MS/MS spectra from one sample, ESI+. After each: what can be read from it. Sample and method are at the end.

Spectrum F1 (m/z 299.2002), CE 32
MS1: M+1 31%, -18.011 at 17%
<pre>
#1 (93.070 | 3) (C7H9+)
#2 (95.085 | 4) (C7H11+)
#3 (105.070 | 3) (C8H9+)
#4 (129.070 | 5) (C10H9+)
#5 (131.085 | 6) (C10H11+)
#6 (143.086 | 11) (C11H11+)
#7 (145.101 | 6) (C11H13+)
#8 (155.085 | 3) (C12H11+)
#9 (157.101 | 8) (C12H13+)
#10 (159.117 | 5) (C12H15+)
#11 (169.101 | 5) (C13H13+)
#12 (171.117 | 13) (C13H15+)
#13 (183.117 | 8) (C14H15+)
#14 (185.133 | 8) (C14H17+)
#15 (187.111 | 3) (C13H15O+)
#16 (197.132 | 4) (C15H17+)
#17 (201.127 | 10) (C14H17O+ (C6H10O lost))
#18 (263.179 | 4) (C20H23+ (2 H2O lost))
#19 (281.052 | 4)
#20 (281.190 | 14) (C20H25O+ (H2O lost))
#21 (283.039 | 3)
#22 (299.200 | 100) (C20H27O2+ (precursor))
</pre>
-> Composition C20H27O2+; not identified further. Confidence 1.00. Observed at 9.2 min.

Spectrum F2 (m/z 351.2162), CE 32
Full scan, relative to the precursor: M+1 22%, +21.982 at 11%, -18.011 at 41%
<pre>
#1 (81.070 | 27) (C6H9+)
#2 (85.065 | 12) (C5H9O+)
#3 (93.070 | 17) (C7H9+)
#4 (99.080 | 12) (C6H11O+)
#5 (105.070 | 13) (C8H9+)
#6 (107.086 | 14) (C8H11+)
#7 (109.065 | 13) (C7H9O+)
#8 (109.101 | 19) (C8H13+)
#9 (119.086 | 14) (C9H11+)
#10 (131.085 | 14) (C10H11+)
#11 (145.101 | 13) (C11H13+)
#12 (149.096 | 19) (C10H13O+)
#13 (159.084 | 13)
#14 (159.113 | 12)
#15 (161.097 | 13)
#16 (163.111 | 29) (C11H15O+)
#17 (187.113 | 12)
#18 (217.122 | 16) (C14H17O2+)
#19 (297.185 | 44) (C20H25O2+ (3 H2O lost))
#20 (315.195 | 68) (C20H27O3+ (2 H2O lost))
#21 (333.206 | 56) (C20H29O4+ (H2O lost))
#22 (351.218 | 100) (C20H31O5+ (precursor))
</pre>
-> Likely formula C20H30O5 ([M+H]+, ion C20H31O5+). Confidence 0.72. Observed at 9.1 min.

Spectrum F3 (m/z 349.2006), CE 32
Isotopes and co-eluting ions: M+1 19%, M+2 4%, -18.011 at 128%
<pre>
#1 (81.070 | 32) (C6H9+)
#2 (93.070 | 15) (C7H9+)
#3 (119.086 | 15) (C9H11+)
#4 (131.086 | 20) (C10H11+)
#5 (143.085 | 13) (C11H11+)
#6 (145.102 | 17) (C11H13+)
#7 (157.102 | 13) (C12H13+)
#8 (161.096 | 14) (C11H13O+)
#9 (169.102 | 15) (C13H13+)
#10 (183.116 | 13)
#11 (185.096 | 14) (C13H13O+)
#12 (187.112 | 14) (C13H15O+)
#13 (215.106 | 17) (C14H15O2+)
#14 (217.123 | 16) (C14H17O2+)
#15 (261.183 | 13)
#16 (267.175 | 14) (C19H23O+ (CH6O4 lost))
#17 (277.159 | 21) (C20H21O+ (H8O4 lost))
#18 (285.185 | 16) (C19H25O2+ (CH2O2 + H2O lost))
#19 (295.170 | 45) (C20H23O2+ (3 H2O lost))
#20 (299.202 | 15)
#21 (313.179 | 94) (C20H25O3+ (2 H2O lost))
#22 (331.191 | 100) (C20H27O4+ (H2O lost))
</pre>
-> Composition C20H29O5+; not identified further. Confidence 1.00. Observed at 9.1 min.

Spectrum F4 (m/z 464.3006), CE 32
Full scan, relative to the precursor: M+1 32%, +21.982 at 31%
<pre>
#1 (69.070 | 2) (C5H9+)
#2 (81.070 | 6) (C6H9+)
#3 (86.097 | 3) (C5H12N+)
#4 (99.081 | 2) (C6H11O+)
#5 (110.072 | 3)
#6 (119.073 | 2) (C8H9N+•)
#7 (120.081 | 2) (C8H10N+)
#8 (138.093 | 2)
#9 (156.078 | 2)
#10 (165.079 | 3) (C9H11NO2+•)
#11 (169.105 | 2)
#12 (174.128 | 1) (C12H16N+)
#13 (176.145 | 3)
#14 (184.098 | 3)
#15 (221.145 | 2)
#16 (302.214 | 5)
#17 (315.193 | 2)
#18 (348.218 | 17) (C20H30NO4+)
#19 (400.291 | 2)
#20 (418.300 | 3)
#21 (446.291 | 12) (C26H40NO5+ (H2O lost))
#22 (464.303 | 100) (C26H42NO6+ (precursor))
</pre>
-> Composition C26H42NO6+; not identified further. Confidence 0.97. Observed at 9.1 min.

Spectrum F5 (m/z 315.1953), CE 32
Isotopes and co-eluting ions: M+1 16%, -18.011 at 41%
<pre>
#1 (129.070 | 7) (C10H9+)
#2 (131.085 | 7) (C10H11+)
#3 (143.086 | 10) (C11H11+)
#4 (145.101 | 6) (C11H13+)
#5 (155.087 | 9)
#6 (157.101 | 11) (C12H13+)
#7 (169.101 | 11) (C13H13+)
#8 (171.117 | 8) (C13H15+)
#9 (181.102 | 9) (C14H13+)
#10 (183.118 | 7) (C14H15+)
#11 (185.096 | 7) (C13H13O+)
#12 (195.117 | 11) (C15H15+)
#13 (197.133 | 10) (C15H17+)
#14 (221.131 | 7)
#15 (237.169 | 7)
#16 (239.143 | 9) (C17H19O+ (C3H8O2 lost))
#17 (255.180 | 6)
#18 (257.154 | 28) (C17H21O2+ (C3H6O lost))
#19 (279.172 | 13)
#20 (297.185 | 45) (C20H25O2+ (H2O lost))
#21 (301.058 | 7)
#22 (315.196 | 100) (C20H27O3+ (precursor))
</pre>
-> Composition C20H27O3+; not identified further. Confidence 1.00. Observed at 9.1 min.

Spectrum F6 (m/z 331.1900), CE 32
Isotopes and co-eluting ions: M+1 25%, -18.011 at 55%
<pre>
#1 (69.070 | 20) (C5H9+)
#2 (81.070 | 11) (C6H9+)
#3 (131.051 | 8)
#4 (131.086 | 9) (C10H11+)
#5 (169.101 | 8) (C13H13+)
#6 (171.080 | 8) (C12H11O+)
#7 (173.097 | 8) (C12H13O+)
#8 (185.096 | 10) (C13H13O+)
#9 (187.112 | 9) (C13H15O+)
#10 (197.096 | 12) (C14H13O+)
#11 (199.112 | 18) (C14H15O+)
#12 (201.128 | 17) (C14H17O+)
#13 (203.106 | 12) (C13H15O2+)
#14 (211.112 | 11) (C15H15O+)
#15 (215.106 | 9) (C14H15O2+)
#16 (217.123 | 20) (C14H17O2+)
#17 (229.122 | 16) (C15H17O2+)
#18 (267.178 | 9)
#19 (277.160 | 16) (C20H21O+ (3 H2O lost))
#20 (295.170 | 38) (C20H23O2+ (2 H2O lost))
#21 (313.180 | 100) (C20H25O3+ (H2O lost))
#22 (331.190 | 84) (C20H27O4+ (precursor))
</pre>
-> Composition C20H27O4+; not identified further. Confidence 0.99. Observed at 9.2 min.

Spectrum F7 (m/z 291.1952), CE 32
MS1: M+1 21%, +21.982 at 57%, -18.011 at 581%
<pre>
#1 (81.070 | 11) (C6H9+)
#2 (95.086 | 14) (C7H11+)
#3 (105.070 | 15) (C8H9+)
#4 (119.086 | 14) (C9H11+)
#5 (129.069 | 11) (C10H9+)
#6 (131.086 | 25) (C10H11+)
#7 (133.102 | 13) (C10H13+)
#8 (145.101 | 19) (C11H13+)
#9 (155.086 | 14) (C12H11+)
#10 (157.102 | 10) (C12H13+)
#11 (169.102 | 9)
#12 (171.117 | 27) (C13H15+)
#13 (197.133 | 10) (C15H17+ (C3H10O3 lost))
#14 (199.113 | 12)
#15 (211.148 | 10) (C16H19+ (C2H8O3 lost))
#16 (218.868 | 21)
#17 (233.153 | 24) (C15H21O2+ (C3H6O lost))
#18 (237.163 | 20) (C18H21+ (3 H2O lost))
#19 (255.174 | 46) (C18H23O+ (2 H2O lost))
#20 (273.113 | 14)
#21 (273.184 | 100) (C18H25O2+ (H2O lost))
#22 (291.196 | 59) (C18H27O3+ (precursor))
</pre>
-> Composition C18H27O3+; not identified further. Confidence 1.00. Observed at 9.0 min.

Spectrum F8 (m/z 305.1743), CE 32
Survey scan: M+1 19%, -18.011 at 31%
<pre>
#1 (91.054 | 13) (C7H7+)
#2 (117.070 | 28) (C9H9+)
#3 (119.086 | 19) (C9H11+)
#4 (129.070 | 16) (C10H9+)
#5 (131.086 | 26) (C10H11+)
#6 (143.085 | 17) (C11H11+)
#7 (145.102 | 13) (C11H13+)
#8 (147.080 | 14) (C10H11O+)
#9 (157.101 | 14) (C12H13+)
#10 (159.082 | 13)
#11 (161.096 | 12) (C11H13O+)
#12 (167.086 | 12) (C13H11+)
#13 (173.096 | 16) (C12H13O+)
#14 (185.096 | 15) (C13H13O+)
#15 (218.867 | 18)
#16 (220.884 | 13)
#17 (227.147 | 14)
#18 (241.159 | 43) (C17H21O+ (CH2O2 + H2O lost))
#19 (251.142 | 12)
#20 (259.168 | 26)
#21 (269.153 | 92) (C18H21O2+ (2 H2O lost))
#22 (287.164 | 100) (C18H23O3+ (H2O lost))
</pre>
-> Composition C18H25O4+; not identified further. Confidence 1.00. Observed at 9.1 min.

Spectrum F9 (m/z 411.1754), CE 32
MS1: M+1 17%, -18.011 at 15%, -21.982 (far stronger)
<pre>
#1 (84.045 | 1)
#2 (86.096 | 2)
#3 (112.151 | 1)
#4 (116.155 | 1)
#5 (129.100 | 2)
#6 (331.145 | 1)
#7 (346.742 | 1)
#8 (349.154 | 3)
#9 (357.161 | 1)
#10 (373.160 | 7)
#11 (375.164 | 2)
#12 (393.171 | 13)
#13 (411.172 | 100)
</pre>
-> Unassigned. Observed at 9.1 min.

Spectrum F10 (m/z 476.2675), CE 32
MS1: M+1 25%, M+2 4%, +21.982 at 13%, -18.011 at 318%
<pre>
#1 (81.070 | 14) (C6H9+)
#2 (85.065 | 11) (C5H9O+)
#3 (95.086 | 12) (C7H11+)
#4 (105.070 | 14) (C8H9+)
#5 (119.086 | 10) (C9H11+)
#6 (131.086 | 27) (C10H11+)
#7 (133.102 | 14) (C10H13+)
#8 (145.101 | 26) (C11H13+)
#9 (147.117 | 11) (C11H15+)
#10 (148.043 | 42) (C5H10NO2S+)
#11 (159.118 | 17) (C12H15+)
#12 (171.117 | 11) (C13H15+)
#13 (173.132 | 11) (C13H17+)
#14 (185.134 | 13)
#15 (199.149 | 10) (C15H19+)
#16 (261.185 | 22) (C17H25O2+)
#17 (275.201 | 13) (C18H27O2+)
#18 (283.207 | 24) (C20H27O+)
#19 (301.216 | 100) (C20H29O2+)
#20 (319.227 | 43) (C20H31O3+)
#21 (440.245 | 22)
#22 (458.257 | 46) (C23H40NO6S+ (H2O lost))
</pre>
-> Likely formula C23H41NO7S ([M+H]+, ion C23H42NO7S+). Likely class: Fatty Acyls. Confidence 0.98. Observed at 9.2 min.

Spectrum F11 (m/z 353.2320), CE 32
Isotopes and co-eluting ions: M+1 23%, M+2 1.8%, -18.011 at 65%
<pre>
#1 (69.070 | 23) (C5H9+)
#2 (81.070 | 33) (C6H9+)
#3 (85.065 | 30) (C5H9O+)
#4 (95.086 | 28) (C7H11+)
#5 (99.080 | 36) (C6H11O+)
#6 (117.070 | 22) (C9H9+)
#7 (119.085 | 24) (C9H11+)
#8 (129.070 | 26) (C10H9+)
#9 (131.085 | 34) (C10H11+)
#10 (143.086 | 30) (C11H11+)
#11 (145.102 | 32) (C11H13+)
#12 (157.102 | 22) (C12H13+)
#13 (171.118 | 29) (C13H15+)
#14 (183.118 | 27)
#15 (185.132 | 29) (C14H17+)
#16 (205.123 | 22) (C13H17O2+)
#17 (259.170 | 46) (C17H23O2+ (C3H10O3 lost))
#18 (273.182 | 22)
#19 (281.190 | 30) (C20H25O+ (H8O4 lost))
#20 (299.201 | 100) (C20H27O2+ (3 H2O lost))
#21 (317.211 | 94) (C20H29O3+ (2 H2O lost))
#22 (335.220 | 26)
</pre>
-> Composition C20H33O5+; not identified further. Confidence 1.00. Observed at 9.1 min.
Chance of each structure: PGI2, CCCCCC(O)C=CC1C(O)CC2OC(=CCCCC(=O)O)CC21 as [M+H]+: 0.07; PGF3alpha (LMFA03010138), CCC=CCC(O)C=CC1C(O)CC(O)C1CC=CCCCC(=O)O as [M+H]+: 0.04; 20-hydroxy-PGF2alpha (LMFA03010029), O=C(O)CCCC=CCC1C(O)CC(O)C1C=CC(O)CCCCCO as [M+H-H2O]+: 0.04; other: 0.85

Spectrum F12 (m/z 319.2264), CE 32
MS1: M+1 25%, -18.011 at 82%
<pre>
#1 (81.070 | 11) (C6H9+)
#2 (85.065 | 12) (C5H9O+)
#3 (91.054 | 10) (C7H7+)
#4 (93.070 | 11) (C7H9+)
#5 (95.086 | 12) (C7H11+)
#6 (105.070 | 12) (C8H9+)
#7 (107.085 | 10) (C8H11+)
#8 (117.070 | 10) (C9H9+)
#9 (119.085 | 11) (C9H11+)
#10 (129.070 | 8) (C10H9+)
#11 (131.086 | 24) (C10H11+)
#12 (133.101 | 10) (C10H13+)
#13 (145.101 | 26) (C11H13+)
#14 (159.117 | 15) (C12H15+)
#15 (171.117 | 12) (C13H15+)
#16 (173.133 | 12) (C13H17+)
#17 (185.132 | 15) (C14H17+)
#18 (203.070 | 29)
#19 (261.182 | 8)
#20 (283.205 | 19) (C20H27O+ (2 H2O lost))
#21 (301.216 | 79) (C20H29O2+ (H2O lost))
#22 (319.226 | 100) (C20H31O3+ (precursor))
</pre>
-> Composition C20H31O3+; not identified further. Confidence 1.00. Observed at 9.2 min.

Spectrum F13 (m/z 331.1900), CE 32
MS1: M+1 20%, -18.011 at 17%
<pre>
#1 (85.065 | 11) (C5H9O+)
#2 (109.065 | 13) (C7H9O+)
#3 (113.060 | 7) (C6H9O2+)
#4 (129.070 | 6) (C10H9+)
#5 (143.086 | 8) (C11H11+)
#6 (157.101 | 8) (C12H13+)
#7 (159.081 | 10) (C11H11O+)
#8 (167.085 | 7) (C13H11+)
#9 (171.080 | 6) (C12H11O+)
#10 (173.097 | 8) (C12H13O+)
#11 (185.097 | 19) (C13H13O+)
#12 (187.112 | 7) (C13H15O+)
#13 (199.112 | 10) (C14H15O+)
#14 (203.107 | 7) (C13H15O2+)
#15 (211.111 | 9) (C15H15O+)
#16 (217.124 | 8)
#17 (229.122 | 9) (C15H17O2+)
#18 (237.128 | 7) (C17H17O+ (C3H10O3 lost))
#19 (277.158 | 10) (C20H21O+ (3 H2O lost))
#20 (295.169 | 21) (C20H23O2+ (2 H2O lost))
#21 (313.180 | 50) (C20H25O3+ (H2O lost))
#22 (331.190 | 100) (C20H27O4+ (precursor))
</pre>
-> Composition C20H27O4+; not identified further. Confidence 1.00. Observed at 9.0 min.

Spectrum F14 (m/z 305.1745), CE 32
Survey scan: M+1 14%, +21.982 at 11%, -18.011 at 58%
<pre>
#1 (91.054 | 21) (C7H7+)
#2 (117.070 | 24) (C9H9+)
#3 (119.085 | 19) (C9H11+)
#4 (131.086 | 24) (C10H11+)
#5 (143.086 | 22) (C11H11+)
#6 (155.085 | 18) (C12H11+)
#7 (157.101 | 18) (C12H13+)
#8 (167.085 | 18) (C13H11+)
#9 (169.101 | 17) (C13H13+)
#10 (181.101 | 21)
#11 (183.117 | 85) (C14H15+)
#12 (202.873 | 35)
#13 (218.868 | 63)
#14 (219.873 | 20)
#15 (220.883 | 63)
#16 (223.148 | 36) (C17H19+ (CH6O4 lost))
#17 (229.124 | 34)
#18 (241.161 | 37)
#19 (245.068 | 34)
#20 (259.170 | 45) (C17H23O2+ (CH2O2 lost))
#21 (269.154 | 60) (C18H21O2+ (2 H2O lost))
#22 (287.164 | 100) (C18H23O3+ (H2O lost))
</pre>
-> Composition C18H25O4+; not identified further. Confidence 1.00. Observed at 9.1 min.

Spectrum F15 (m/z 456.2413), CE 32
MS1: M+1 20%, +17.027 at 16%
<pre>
#1 (81.070 | 13) (C6H9+)
#2 (88.039 | 23) (C3H6NO2+)
#3 (93.070 | 12) (C7H9+)
#4 (102.037 | 11) (C4H8NS+)
#5 (117.070 | 11) (C9H9+)
#6 (129.070 | 12) (C10H9+)
#7 (131.016 | 14) (C5H7O2S+)
#8 (131.085 | 21) (C10H11+)
#9 (132.012 | 14) (C4H6NO2S+)
#10 (143.086 | 12) (C11H11+)
#11 (145.101 | 15) (C11H13+)
#12 (148.043 | 81) (C5H10NO2S+)
#13 (157.102 | 12) (C12H13+)
#14 (171.116 | 24) (C13H15+)
#15 (273.183 | 10)
#16 (281.192 | 12)
#17 (291.193 | 11)
#18 (299.200 | 31) (C20H27O2+)
#19 (317.211 | 53) (C20H29O3+)
#20 (351.199 | 15) (C20H31O3S+)
#21 (438.229 | 35)
#22 (456.239 | 100) (C23H38NO6S+ (precursor))
</pre>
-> Composition C23H38NO6S+; not identified further. Confidence 0.99. Observed at 9.1 min.

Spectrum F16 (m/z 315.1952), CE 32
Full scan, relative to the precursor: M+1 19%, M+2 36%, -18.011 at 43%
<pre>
#1 (129.070 | 6) (C10H9+)
#2 (131.086 | 7) (C10H11+)
#3 (143.085 | 8) (C11H11+)
#4 (145.065 | 11) (C10H9O+)
#5 (145.102 | 6) (C11H13+)
#6 (155.086 | 8) (C12H11+)
#7 (157.101 | 9) (C12H13+)
#8 (159.080 | 14) (C11H11O+)
#9 (169.101 | 8) (C13H13+)
#10 (171.117 | 9) (C13H15+)
#11 (173.096 | 6) (C12H13O+)
#12 (185.096 | 6) (C13H13O+)
#13 (187.111 | 6) (C13H15O+)
#14 (195.116 | 7)
#15 (197.132 | 8) (C15H17+)
#16 (199.111 | 13) (C14H15O+)
#17 (217.123 | 16) (C14H17O2+ (C6H10O lost))
#18 (239.143 | 7) (C17H19O+ (C3H8O2 lost))
#19 (257.153 | 16) (C17H21O2+ (C3H6O lost))
#20 (279.175 | 12) (C20H23O+ (2 H2O lost))
#21 (297.185 | 48) (C20H25O2+ (H2O lost))
#22 (315.195 | 100) (C20H27O3+ (precursor))
</pre>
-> Composition C20H27O3+; not identified further. Confidence 1.00. Observed at 9.0 min.
Chance of each structure for C20H28O4 [M+H-H2O]+: PGB3 (LMFA03010141), CCC=CCC(O)C=CC1=C(CC=CCCCC(=O)O)C(=O)CC1: 0.15; other: 0.85

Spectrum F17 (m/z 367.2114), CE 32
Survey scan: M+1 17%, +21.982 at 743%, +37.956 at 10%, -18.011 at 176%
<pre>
#1 (79.054 | 11) (C6H7+)
#2 (81.070 | 16) (C6H9+)
#3 (97.065 | 10) (C6H9O+)
#4 (115.076 | 10) (C6H11O2+)
#5 (119.085 | 10) (C9H11+)
#6 (145.102 | 11) (C11H13+)
#7 (199.110 | 8)
#8 (203.110 | 8)
#9 (205.123 | 13) (C13H17O2+)
#10 (215.108 | 23)
#11 (217.123 | 12) (C14H17O2+)
#12 (233.117 | 15) (C14H17O3+)
#13 (242.738 | 8)
#14 (267.177 | 14)
#15 (285.189 | 11)
#16 (295.171 | 22) (C20H23O2+ (H8O4 lost))
#17 (303.197 | 15) (C19H27O3+ (CH2O2 + H2O lost))
#18 (313.180 | 100) (C20H25O3+ (3 H2O lost))
#19 (317.106 | 8)
#20 (331.190 | 55) (C20H27O4+ (2 H2O lost))
#21 (335.113 | 12)
#22 (349.202 | 10) (C20H29O5+ (H2O lost))
</pre>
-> Likely formula C20H30O6 ([M+H]+, ion C20H31O6+). Confidence 0.72. Observed at 9.1 min.

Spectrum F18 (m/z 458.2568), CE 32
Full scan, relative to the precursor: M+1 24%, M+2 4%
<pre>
#1 (81.070 | 17) (C6H9+)
#2 (85.065 | 16) (C5H9O+)
#3 (95.085 | 11) (C7H11+)
#4 (105.070 | 15) (C8H9+)
#5 (119.086 | 10) (C9H11+)
#6 (131.086 | 21) (C10H11+)
#7 (132.011 | 12) (C4H6NO2S+)
#8 (133.101 | 13) (C10H13+)
#9 (145.101 | 26) (C11H13+)
#10 (147.117 | 12) (C11H15+)
#11 (148.043 | 50) (C5H10NO2S+)
#12 (159.117 | 18) (C12H15+)
#13 (171.117 | 11) (C13H15+)
#14 (173.132 | 12) (C13H17+)
#15 (185.133 | 14) (C14H17+)
#16 (261.185 | 22) (C17H25O2+)
#17 (275.200 | 15) (C18H27O2+)
#18 (283.206 | 28) (C20H27O+)
#19 (301.216 | 100) (C20H29O2+)
#20 (319.227 | 41) (C20H31O3+)
#21 (440.247 | 24) (C23H38NO5S+ (H2O lost))
#22 (458.257 | 58) (C23H40NO6S+ (precursor))
</pre>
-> Composition C23H40NO6S+; not identified further. Confidence 0.99. Observed at 9.2 min.

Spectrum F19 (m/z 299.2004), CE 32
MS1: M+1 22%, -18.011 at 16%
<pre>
#1 (81.070 | 4) (C6H9+)
#2 (93.070 | 3) (C7H9+)
#3 (95.086 | 4) (C7H11+)
#4 (105.070 | 3) (C8H9+)
#5 (129.071 | 5)
#6 (131.086 | 6) (C10H11+)
#7 (143.085 | 8) (C11H11+)
#8 (145.101 | 6) (C11H13+)
#9 (155.085 | 4) (C12H11+)
#10 (157.102 | 8)
#11 (169.101 | 5) (C13H13+)
#12 (171.117 | 11) (C13H15+)
#13 (181.101 | 5) (C14H13+)
#14 (183.117 | 7) (C14H15+)
#15 (185.132 | 7) (C14H17+)
#16 (187.112 | 4) (C13H15O+)
#17 (197.132 | 6) (C15H17+)
#18 (199.111 | 3) (C14H15O+)
#19 (201.127 | 5) (C14H17O+ (C6H10O lost))
#20 (263.182 | 6)
#21 (281.190 | 16) (C20H25O+ (H2O lost))
#22 (299.200 | 100) (C20H27O2+ (precursor))
</pre>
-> Composition C20H27O2+; not identified further. Confidence 1.00. Observed at 9.1 min.

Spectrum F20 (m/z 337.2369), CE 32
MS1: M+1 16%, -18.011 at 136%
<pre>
#1 (69.070 | 13) (C5H9+)
#2 (81.070 | 21) (C6H9+)
#3 (83.085 | 21) (C6H11+)
#4 (85.065 | 21) (C5H9O+)
#5 (93.070 | 22) (C7H9+)
#6 (95.085 | 21) (C7H11+)
#7 (105.070 | 19) (C8H9+)
#8 (107.085 | 28) (C8H11+)
#9 (111.080 | 16) (C7H11O+)
#10 (131.086 | 29) (C10H11+)
#11 (145.101 | 29) (C11H13+)
#12 (147.117 | 13) (C11H15+)
#13 (159.117 | 15) (C12H15+)
#14 (171.118 | 21)
#15 (173.133 | 19) (C13H17+)
#16 (185.133 | 16) (C14H17+)
#17 (218.868 | 25)
#18 (283.204 | 27)
#19 (301.215 | 100) (C20H29O2+ (2 H2O lost))
#20 (319.227 | 85) (C20H31O3+ (H2O lost))
#21 (322.923 | 13)
#22 (337.236 | 73) (C20H33O4+ (precursor))
</pre>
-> The ion is best explained as C20H33O4+. Observed at 9.2 min.

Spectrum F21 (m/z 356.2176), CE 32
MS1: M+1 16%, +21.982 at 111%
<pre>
#1 (84.044 | 12) (C4H6NO+)
#2 (86.096 | 100) (C5H12N+)
#3 (129.066 | 5) (C5H9N2O2+)
#4 (132.102 | 85) (C6H14NO2+)
#5 (141.066 | 4)
#6 (197.129 | 46) (C10H17N2O2+)
#7 (197.161 | 1)
#8 (225.123 | 8) (C11H17N2O3+)
#9 (245.187 | 2)
</pre>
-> Composition C17H30N3O5+; not identified further. Confidence 1.00. Observed at 9.2 min.

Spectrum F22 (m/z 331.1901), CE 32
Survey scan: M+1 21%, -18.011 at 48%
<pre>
#1 (69.070 | 16) (C5H9+)
#2 (81.070 | 17) (C6H9+)
#3 (99.080 | 12) (C6H11O+)
#4 (131.085 | 10) (C10H11+)
#5 (155.084 | 9)
#6 (159.080 | 11) (C11H11O+)
#7 (169.102 | 10) (C13H13+)
#8 (183.117 | 8) (C14H15+)
#9 (185.097 | 11) (C13H13O+)
#10 (197.097 | 15)
#11 (199.112 | 17) (C14H15O+)
#12 (201.128 | 15) (C14H17O+)
#13 (203.107 | 13) (C13H15O2+)
#14 (211.111 | 14) (C15H15O+)
#15 (215.107 | 14) (C14H15O2+)
#16 (217.122 | 19) (C14H17O2+)
#17 (225.086 | 9)
#18 (229.123 | 15) (C15H17O2+)
#19 (277.160 | 15)
#20 (295.169 | 37) (C20H23O2+ (2 H2O lost))
#21 (313.180 | 99) (C20H25O3+ (H2O lost))
#22 (331.190 | 100) (C20H27O4+ (precursor))
</pre>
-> Composition C20H27O4+; not identified further. Confidence 1.00. Observed at 9.1 min.

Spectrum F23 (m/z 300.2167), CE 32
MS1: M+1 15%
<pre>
#1 (60.081 | 9) (C3H10N+)
#2 (69.070 | 12) (C5H9+)
#3 (85.028 | 100) (C4H5O2+)
#4 (95.085 | 6) (C7H11+)
#5 (99.044 | 35) (C5H7O2+)
#6 (111.116 | 12) (C8H15+)
#7 (129.071 | 6) (C10H9+)
#8 (139.111 | 16) (C9H15O+)
#9 (141.091 | 17) (C8H13O2+)
#10 (144.088 | 7)
#11 (158.104 | 8)
#12 (172.120 | 12)
#13 (186.136 | 7)
#14 (198.138 | 8)
#15 (202.131 | 9)
#16 (211.132 | 13) (C12H19O3+ (C4H11NO lost))
#17 (241.142 | 26)
#18 (254.841 | 8)
#19 (264.183 | 7)
#20 (266.014 | 7)
#21 (272.855 | 8)
#22 (282.193 | 21)
</pre>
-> Lipid: CAR 9:1 (C16H29NO4, [M+H]+). Observed at 9.1 min.

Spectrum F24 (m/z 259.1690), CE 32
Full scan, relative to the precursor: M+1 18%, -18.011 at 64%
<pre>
#1 (81.070 | 4) (C6H9+)
#2 (91.054 | 4) (C7H7+)
#3 (93.070 | 4) (C7H9+)
#4 (105.070 | 5) (C8H9+)
#5 (117.070 | 9) (C9H9+)
#6 (119.085 | 4) (C9H11+)
#7 (129.070 | 3) (C10H9+)
#8 (131.086 | 24) (C10H11+)
#9 (133.101 | 3) (C10H13+)
#10 (143.086 | 6) (C11H11+)
#11 (145.101 | 20) (C11H13+)
#12 (157.101 | 11) (C12H13+)
#13 (159.117 | 8) (C12H15+)
#14 (171.117 | 5) (C13H15+ (C4H8O2 lost))
#15 (181.102 | 5) (C14H13+ (C3H10O2 lost))
#16 (195.117 | 3) (C15H15+ (C2H8O2 lost))
#17 (197.133 | 6) (C15H17+ (C2H6O2 lost))
#18 (199.149 | 11) (C15H19+ (C2H4O2 lost))
#19 (213.127 | 4) (C15H17O+ (C2H6O lost))
#20 (223.148 | 11) (C17H19+ (2 H2O lost))
#21 (241.159 | 11) (C17H21O+ (H2O lost))
#22 (259.170 | 100) (C17H23O2+ (precursor))
</pre>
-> Composition C17H23O2+; not identified further. Confidence 1.00. Observed at 9.0 min.

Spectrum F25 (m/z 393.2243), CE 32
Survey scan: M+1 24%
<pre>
#1 (305.173 | 1) (C16H26NaO4+ (C4H8O2 lost))
#2 (315.193 | 1) (C18H28NaO3+ (C2H6O3 lost))
#3 (331.186 | 1)
#4 (361.132 | 1)
#5 (375.214 | 13) (C20H32NaO5+ (H2O lost))
#6 (393.224 | 100) (C20H34NaO6+ (precursor))
</pre>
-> Composition C20H34NaO6+; not identified further. Confidence 0.92. Observed at 9.2 min.
Chance of each structure for C20H34O6 [M+Na]+: 6-keto-PGF1a, CCCCCC(O)C=CC1C(O)CC(O)C1CC(=O)CCCCC(=O)O: 0.36; grayanotoxin III, CC1(O)CC23CC(O)C4(O)C(CC(O)C4(C)C)C(C)(O)C2CCC1C3O: 0.04; CC1(O)CC23CC1CCC2C(C)(O)C1CC(O)C(C)(C)C1(O)C(O)C3O: 0.04; other: 0.56

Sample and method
Source: Homo sapiens
MS platform: Thermo Q Exactive HF-X Orbitrap
Preparation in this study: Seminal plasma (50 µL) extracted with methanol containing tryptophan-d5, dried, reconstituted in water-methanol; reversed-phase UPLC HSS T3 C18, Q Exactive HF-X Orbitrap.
Sample: birth outcome: Not-live birth; material: seminal plasma; clinical group: normal semen quality; chromatography: Reversed phase; Acquity UPLC HSS T3 C18 (100 x 2.1mm, 1.8um)
Data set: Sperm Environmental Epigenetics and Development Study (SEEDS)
